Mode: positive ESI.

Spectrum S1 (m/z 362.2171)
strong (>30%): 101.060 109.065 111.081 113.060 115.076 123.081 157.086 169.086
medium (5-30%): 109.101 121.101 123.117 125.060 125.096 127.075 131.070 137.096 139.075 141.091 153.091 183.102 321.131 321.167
C17H32NO7+; most likely C17H28O7 as [M+NH4]+. No structure assigned. RT 6.7 min.
Peak formulas, by exact mass: 183.102 C10H15O3+; 169.086 C9H13O3+; 157.086 C8H13O3+; 153.091 C9H13O2+; 141.091 C8H13O2+; 139.075 C8H11O2+; 137.096 C9H13O+; 131.070 C6H11O3+; 127.075 C7H11O2+; 125.096 C8H13O+; 125.060 C7H9O2+; 123.117 C9H15+; 123.081 C8H11O+; 121.101 C9H13+; 115.076 C6H11O2+; 113.060 C6H9O2+; 111.081 C7H11O+; 109.101 C8H13+; 109.065 C7H9O+; 101.060 C5H9O2+

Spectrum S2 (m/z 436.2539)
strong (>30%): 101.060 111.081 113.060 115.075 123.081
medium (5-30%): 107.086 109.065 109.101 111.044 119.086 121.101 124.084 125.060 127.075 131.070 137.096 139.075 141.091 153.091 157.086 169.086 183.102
C20H38NO9+; most likely C20H34O9 as [M+NH4]+. No structure assigned. RT 6.7 min.
Peak formulas, by exact mass: 183.102 C10H15O3+; 169.086 C9H13O3+; 157.086 C8H13O3+; 153.091 C9H13O2+; 141.091 C8H13O2+; 139.075 C8H11O2+; 137.096 C9H13O+; 131.070 C6H11O3+; 127.075 C7H11O2+; 125.060 C7H9O2+; 123.081 C8H11O+; 121.101 C9H13+; 119.086 C9H11+; 115.075 C6H11O2+; 113.060 C6H9O2+; 111.081 C7H11O+; 111.044 C6H7O2+; 109.101 C8H13+; 109.065 C7H9O+; 107.086 C8H11+; 101.060 C5H9O2+

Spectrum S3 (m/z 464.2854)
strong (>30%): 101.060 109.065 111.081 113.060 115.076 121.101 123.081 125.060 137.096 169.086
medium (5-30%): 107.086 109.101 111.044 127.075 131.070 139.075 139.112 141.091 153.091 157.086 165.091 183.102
C22H42NO9+; most likely C22H38O9 as [M+NH4]+. No structure assigned. RT 6.7 min.
Peak formulas, by exact mass: 183.102 C10H15O3+; 169.086 C9H13O3+; 165.091 C10H13O2+; 157.086 C8H13O3+; 153.091 C9H13O2+; 141.091 C8H13O2+; 139.112 C9H15O+; 139.075 C8H11O2+; 137.096 C9H13O+; 131.070 C6H11O3+; 127.075 C7H11O2+; 125.060 C7H9O2+; 123.081 C8H11O+; 121.101 C9H13+; 115.076 C6H11O2+; 113.060 C6H9O2+; 111.081 C7H11O+; 111.044 C6H7O2+; 109.101 C8H13+; 109.065 C7H9O+; 107.086 C8H11+; 101.060 C5H9O2+

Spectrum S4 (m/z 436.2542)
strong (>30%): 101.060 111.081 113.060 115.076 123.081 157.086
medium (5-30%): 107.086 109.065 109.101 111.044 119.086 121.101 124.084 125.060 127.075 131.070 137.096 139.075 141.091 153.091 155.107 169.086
C20H38NO9+; most likely C20H34O9 as [M+NH4]+. No structure assigned. RT 6.7 min.
Peak formulas, by exact mass: 169.086 C9H13O3+; 157.086 C8H13O3+; 155.107 C9H15O2+; 153.091 C9H13O2+; 141.091 C8H13O2+; 139.075 C8H11O2+; 137.096 C9H13O+; 131.070 C6H11O3+; 127.075 C7H11O2+; 125.060 C7H9O2+; 123.081 C8H11O+; 121.101 C9H13+; 119.086 C9H11+; 115.076 C6H11O2+; 113.060 C6H9O2+; 111.081 C7H11O+; 111.044 C6H7O2+; 109.101 C8H13+; 109.065 C7H9O+; 107.086 C8H11+; 101.060 C5H9O2+

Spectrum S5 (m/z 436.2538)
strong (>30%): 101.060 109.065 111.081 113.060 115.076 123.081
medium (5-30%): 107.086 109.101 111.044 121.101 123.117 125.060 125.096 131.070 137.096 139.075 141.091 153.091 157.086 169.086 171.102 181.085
C20H38NO9+; most likely C20H34O9 as [M+NH4]+. No structure assigned. RT 6.8 min.
Peak formulas, by exact mass: 171.102 C9H15O3+; 169.086 C9H13O3+; 157.086 C8H13O3+; 153.091 C9H13O2+; 141.091 C8H13O2+; 139.075 C8H11O2+; 137.096 C9H13O+; 131.070 C6H11O3+; 125.096 C8H13O+; 125.060 C7H9O2+; 123.117 C9H15+; 123.081 C8H11O+; 121.101 C9H13+; 115.076 C6H11O2+; 113.060 C6H9O2+; 111.081 C7H11O+; 111.044 C6H7O2+; 109.101 C8H13+; 109.065 C7H9O+; 107.086 C8H11+; 101.060 C5H9O2+

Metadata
Species: Streptomyces sp. OK210
MS platform: Q Exactive
Preparation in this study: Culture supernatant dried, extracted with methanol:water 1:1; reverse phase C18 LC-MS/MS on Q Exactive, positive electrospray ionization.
Extract: methanol-water (1:1)
Material: culture supernatant
Method: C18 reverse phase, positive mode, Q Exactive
Medium: R2A
Strain: Streptomyces sp. OK210
Dataset: Populus trees 153 microbial isolates
Keywords: Populus tree, Plant-microbiome
